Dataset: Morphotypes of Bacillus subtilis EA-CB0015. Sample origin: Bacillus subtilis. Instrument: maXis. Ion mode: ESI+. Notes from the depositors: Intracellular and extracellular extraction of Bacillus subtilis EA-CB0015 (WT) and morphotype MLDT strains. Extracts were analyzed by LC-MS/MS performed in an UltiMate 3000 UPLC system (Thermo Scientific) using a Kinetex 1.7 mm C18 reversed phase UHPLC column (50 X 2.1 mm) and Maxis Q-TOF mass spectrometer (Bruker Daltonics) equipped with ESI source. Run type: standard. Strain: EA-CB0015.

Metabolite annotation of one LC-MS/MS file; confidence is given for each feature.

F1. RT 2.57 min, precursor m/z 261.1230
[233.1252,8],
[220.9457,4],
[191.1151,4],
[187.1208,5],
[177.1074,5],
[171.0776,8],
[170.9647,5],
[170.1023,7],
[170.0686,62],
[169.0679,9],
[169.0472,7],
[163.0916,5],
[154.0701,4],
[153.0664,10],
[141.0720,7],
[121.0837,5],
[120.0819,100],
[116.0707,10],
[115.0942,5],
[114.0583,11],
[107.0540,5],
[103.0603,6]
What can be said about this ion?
C14H17N2O3+; most likely C14H16N2O3 as [M+H]+. No structure assigned. (p = 0.91).
Peaks: 171.0776 C7H11N2O3+; 153.0664 C7H9N2O2+; 120.0819 C8H10N+; 116.0707 C5H10NO2+
Ranked candidates for C14H16N2O3 [M+H]+: cyclo(Phe-4-Hyp), O=C1C(Cc2ccccc2)N=C(O)C2CC(O)CN12, p=43%; cyclo(-L-Phe-D-6-Hyp), O=C1C(Cc2ccccc2)N=C(O)C2(O)CCCN12, p=5%; other, p=52%

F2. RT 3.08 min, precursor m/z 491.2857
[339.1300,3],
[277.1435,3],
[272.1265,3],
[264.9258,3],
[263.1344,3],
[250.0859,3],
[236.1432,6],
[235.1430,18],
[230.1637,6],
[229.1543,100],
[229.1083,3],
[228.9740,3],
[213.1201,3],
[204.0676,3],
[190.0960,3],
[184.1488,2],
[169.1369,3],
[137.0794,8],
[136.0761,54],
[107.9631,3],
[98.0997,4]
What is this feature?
C25H39N4O6+; most likely C25H38N4O6 as [M+H]+. No structure assigned. (p = 0.96).
Peaks: 236.1432 C17H18N+; 235.1430 C13H19N2O2+; 229.1543 C11H21N2O3+; 136.0761 C8H10NO+
Ranked candidates for C25H38N4O6 [M+H]+: tyrosyl-l-valyl-l-prolyl-l-leucine, CC(C)CC(NC(=O)C1CCCN1C(=O)C(NC(=O)C(N)Cc1ccc(O)cc1)C(C)C)C(=O)O, p=46%; CCC(C)C(NC(=O)C1CCCN1C(=O)C(NC(=O)C(N)Cc1ccc(O)cc1)C(C)C)C(=O)O (in silico), p=9%; other, p=45%

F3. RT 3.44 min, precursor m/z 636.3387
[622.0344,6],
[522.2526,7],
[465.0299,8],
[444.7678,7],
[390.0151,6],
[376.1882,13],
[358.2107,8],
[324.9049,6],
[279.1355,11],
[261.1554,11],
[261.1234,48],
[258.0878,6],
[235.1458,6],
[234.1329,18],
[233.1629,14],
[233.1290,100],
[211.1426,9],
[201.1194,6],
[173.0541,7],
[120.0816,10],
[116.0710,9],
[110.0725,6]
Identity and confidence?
C34H46N5O7+; most likely C34H45N5O7 as [M+H]+. No structure assigned. (p = 0.93).
Peaks: 376.1882 C19H26N3O5+; 279.1355 C14H19N2O4+; 261.1554 C10H21N4O4+; 261.1234 C14H17N2O3+; 258.0878 C13H12N3O3+; 235.1458 C13H19N2O2+; 233.1290 C13H17N2O2+; 120.0816 C8H10N+; 116.0710 C5H10NO2+; 110.0725 C5H8N3+
Ranked candidates for C34H45N5O7 [M+H]+: CCC(C)C(NC(=O)C(N)Cc1ccccc1)C(=O)N1CCCC1C(=O)NC(Cc1ccc(O)cc1)C(=O)N1CCCC1C(=O)O (in silico), p=7%; CC(C)CC(NC(=O)C(N)Cc1ccccc1)C(=O)N1CCCC1C(=O)NC(Cc1ccc(O)cc1)C(=O)N1CCCC1C(=O)O (in silico), p=5%; other, p=88%
